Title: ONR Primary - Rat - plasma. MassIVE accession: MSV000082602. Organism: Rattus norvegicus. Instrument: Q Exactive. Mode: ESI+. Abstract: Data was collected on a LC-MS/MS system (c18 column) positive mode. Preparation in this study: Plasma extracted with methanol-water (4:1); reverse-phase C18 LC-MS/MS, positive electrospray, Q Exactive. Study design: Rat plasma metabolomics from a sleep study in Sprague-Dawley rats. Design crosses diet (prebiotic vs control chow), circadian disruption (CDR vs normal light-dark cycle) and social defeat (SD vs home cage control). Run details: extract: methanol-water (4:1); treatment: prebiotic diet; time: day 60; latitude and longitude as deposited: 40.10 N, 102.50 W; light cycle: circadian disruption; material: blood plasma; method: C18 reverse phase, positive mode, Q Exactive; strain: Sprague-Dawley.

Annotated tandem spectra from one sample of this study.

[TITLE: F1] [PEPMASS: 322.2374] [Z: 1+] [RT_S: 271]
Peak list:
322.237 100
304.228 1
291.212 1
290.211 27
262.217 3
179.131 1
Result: Likely formula C19H31NO3 ([M+H]+, ion C19H32NO3+).
Structure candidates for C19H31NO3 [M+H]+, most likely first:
- methyl 12-(5-hydroxy-6-methyl-2-pyridinyl)dodecanoate, COC(=O)CCCCCCCCCCCc1ccc(O)c(C)n1, p=0.27
- not listed, p=0.73
Peaks:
- 322.237: C19H32NO3+ precursor
- 304.228: C19H30NO2+ (H2O lost)
- 290.211: C18H28NO2+ (CH4O lost)
- 262.217: C17H28NO+ (C2H4O2 lost)

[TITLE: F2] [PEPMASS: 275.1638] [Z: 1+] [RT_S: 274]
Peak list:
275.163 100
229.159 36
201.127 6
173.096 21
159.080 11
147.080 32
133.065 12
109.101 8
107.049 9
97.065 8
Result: Ion formula C17H23O3+; adduct and structure open. Likely class: Prenol lipids.
Peaks:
- 275.163: C17H23O3+ precursor
- 229.159: C16H21O+ (CH2O2 lost)
- 201.127: C14H17O+ (C3H6O2 lost)
- 173.096: C12H13O+ (C5H10O2 lost)
- 159.080: C11H11O+ (C6H12O2 lost)
- 147.080: C10H11O+ (C7H12O2 lost)
- 133.065: C9H9O+ (C8H14O2 lost)
- 109.101: C8H13+ (C9H10O3 lost)
- 107.049: C7H7O+ (C10H16O2 lost)
- 97.065: C6H9O+ (C11H14O2 lost)

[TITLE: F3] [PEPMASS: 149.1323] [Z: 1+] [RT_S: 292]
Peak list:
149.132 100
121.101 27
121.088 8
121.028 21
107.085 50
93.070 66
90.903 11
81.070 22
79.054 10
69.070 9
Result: Ion formula C11H17+; adduct and structure open.
Peaks:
- 149.132: C11H17+ precursor
- 121.101: C9H13+ (C2H4 lost)
- 107.085: C8H11+ (C3H6 lost)
- 93.070: C7H9+ (C4H8 lost)
- 81.070: C6H9+ (C5H8 lost)
- 79.054: C6H7+ (C5H10 lost)
- 69.070: C5H9+ (C6H8 lost)

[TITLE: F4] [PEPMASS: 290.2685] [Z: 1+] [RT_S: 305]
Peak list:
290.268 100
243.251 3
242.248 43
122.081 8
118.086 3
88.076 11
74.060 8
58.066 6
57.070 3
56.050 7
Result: Ion formula C16H36NO3+; adduct and structure open. Likely class: Organonitrogen compounds.
Peaks:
- 290.268: C16H36NO3+ precursor
- 242.248: C15H32NO+ (CH4O2 lost)
- 122.081: C4H12NO3+ (C12H24 lost)
- 118.086: C5H12NO2+ (C11H24O lost)
- 88.076: C4H10NO+
- 74.060: C3H8NO+
- 58.066: C3H8N+
- 57.070: C4H9+
- 56.050: C3H6N+

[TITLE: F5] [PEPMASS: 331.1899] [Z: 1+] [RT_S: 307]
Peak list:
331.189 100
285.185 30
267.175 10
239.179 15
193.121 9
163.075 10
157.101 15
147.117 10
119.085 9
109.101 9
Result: Ion formula C20H27O4+; adduct and structure open.
Structure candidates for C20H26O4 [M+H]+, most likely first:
- C=C1CCC2C(C)(C(=O)O)CCCC2(C)C1C=C1OC(=O)C=C1C, p=0.15
- not listed, p=0.85
Peaks:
- 331.189: C20H27O4+ precursor
- 285.185: C19H25O2+ (CH2O2 lost)
- 267.175: C19H23O+ (CH2O2 + H2O lost)
- 239.179: C18H23+ (C2H4O4 lost)
- 163.075: C10H11O2+ (C10H16O2 lost)
- 157.101: C12H13+ (C8H14O4 lost)
- 147.117: C11H15+ (C9H12O4 lost)
- 119.085: C9H11+
- 109.101: C8H13+

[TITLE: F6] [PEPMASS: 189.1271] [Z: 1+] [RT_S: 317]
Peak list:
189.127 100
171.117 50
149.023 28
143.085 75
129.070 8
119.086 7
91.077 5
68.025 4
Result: Ion formula C13H17O+; adduct and structure open.
Peaks:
- 189.127: C13H17O+ precursor
- 171.117: C13H15+ (H2O lost)
- 143.085: C11H11+ (C2H6O lost)
- 129.070: C10H9+ (C3H8O lost)
- 119.086: C9H11+ (C4H6O lost)

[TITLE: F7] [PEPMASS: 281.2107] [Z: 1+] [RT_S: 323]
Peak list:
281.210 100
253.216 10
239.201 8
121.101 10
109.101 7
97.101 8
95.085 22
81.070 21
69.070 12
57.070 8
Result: Ion formula C17H29O3+; adduct and structure open.
Peaks:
- 281.210: C17H29O3+ precursor
- 253.216: C16H29O2+ (CO lost)
- 239.201: C15H27O2+ (C2H2O lost)
- 121.101: C9H13+ (C8H16O3 lost)
- 109.101: C8H13+ (C9H16O3 lost)
- 97.101: C7H13+ (C10H16O3 lost)
- 95.085: C7H11+ (C10H18O3 lost)
- 81.070: C6H9+
- 69.070: C5H9+
- 57.070: C4H9+

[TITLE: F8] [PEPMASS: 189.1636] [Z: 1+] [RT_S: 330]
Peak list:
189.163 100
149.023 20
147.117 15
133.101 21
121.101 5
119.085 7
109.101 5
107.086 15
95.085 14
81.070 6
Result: Ion formula C14H21+; adduct and structure open.
Peaks:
- 189.163: C14H21+ precursor
- 147.117: C11H15+ (C3H6 lost)
- 133.101: C10H13+ (C4H8 lost)
- 121.101: C9H13+ (C5H8 lost)
- 119.085: C9H11+ (C5H10 lost)
- 109.101: C8H13+ (C6H8 lost)
- 107.086: C8H11+ (C6H10 lost)
- 95.085: C7H11+ (C7H10 lost)
- 81.070: C6H9+ (C8H12 lost)

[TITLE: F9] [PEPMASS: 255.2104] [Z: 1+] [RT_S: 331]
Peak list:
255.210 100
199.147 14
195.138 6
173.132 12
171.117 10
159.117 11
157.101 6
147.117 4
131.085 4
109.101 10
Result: Ion formula C19H27+; adduct and structure open.
Peaks:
- 255.210: C19H27+ precursor
- 199.147: C15H19+ (C4H8 lost)
- 173.132: C13H17+ (C6H10 lost)
- 171.117: C13H15+ (C6H12 lost)
- 159.117: C12H15+ (C7H12 lost)
- 157.101: C12H13+ (C7H14 lost)
- 147.117: C11H15+ (C8H12 lost)
- 131.085: C10H11+ (C9H16 lost)
- 109.101: C8H13+ (C11H14 lost)

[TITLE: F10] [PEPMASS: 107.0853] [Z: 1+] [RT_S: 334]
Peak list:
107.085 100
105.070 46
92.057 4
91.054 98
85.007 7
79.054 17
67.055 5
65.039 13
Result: Ion formula C8H11+; adduct and structure open.
Peaks:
- 107.085: C8H11+ precursor
- 91.054: C7H7+ (CH4 lost)
- 79.054: C6H7+ (C2H4 lost)
- 67.055: C5H7+ (C3H4 lost)
- 65.039: C5H5+ (C3H6 lost)

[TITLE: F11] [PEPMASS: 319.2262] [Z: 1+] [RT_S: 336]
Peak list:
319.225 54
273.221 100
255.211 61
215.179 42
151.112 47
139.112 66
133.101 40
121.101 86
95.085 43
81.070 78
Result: Ion formula C20H31O3+; adduct and structure open. Likely class: Prenol lipids.
Peaks:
- 319.225: C20H31O3+ precursor
- 273.221: C19H29O+ (CH2O2 lost)
- 255.211: C19H27+ (CH2O2 + H2O lost)
- 215.179: C16H23+ (C4H8O3 lost)
- 151.112: C10H15O+ (C10H16O2 lost)
- 139.112: C9H15O+ (C11H16O2 lost)
- 133.101: C10H13+ (C10H18O3 lost)
- 121.101: C9H13+ (C11H18O3 lost)
- 95.085: C7H11+
- 81.070: C6H9+

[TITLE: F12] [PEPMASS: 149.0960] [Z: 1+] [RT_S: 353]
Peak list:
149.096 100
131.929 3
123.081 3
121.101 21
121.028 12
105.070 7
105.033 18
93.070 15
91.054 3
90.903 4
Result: Ion formula C10H13O+; adduct and structure open.
Peaks:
- 149.096: C10H13O+ precursor
- 123.081: C8H11O+ (C2H2 lost)
- 121.101: C9H13+ (CO lost)
- 105.070: C8H9+ (C2H4O lost)
- 105.033: C7H5O+ (C3H8 lost)
- 93.070: C7H9+ (C3H4O lost)
- 91.054: C7H7+ (C3H6O lost)
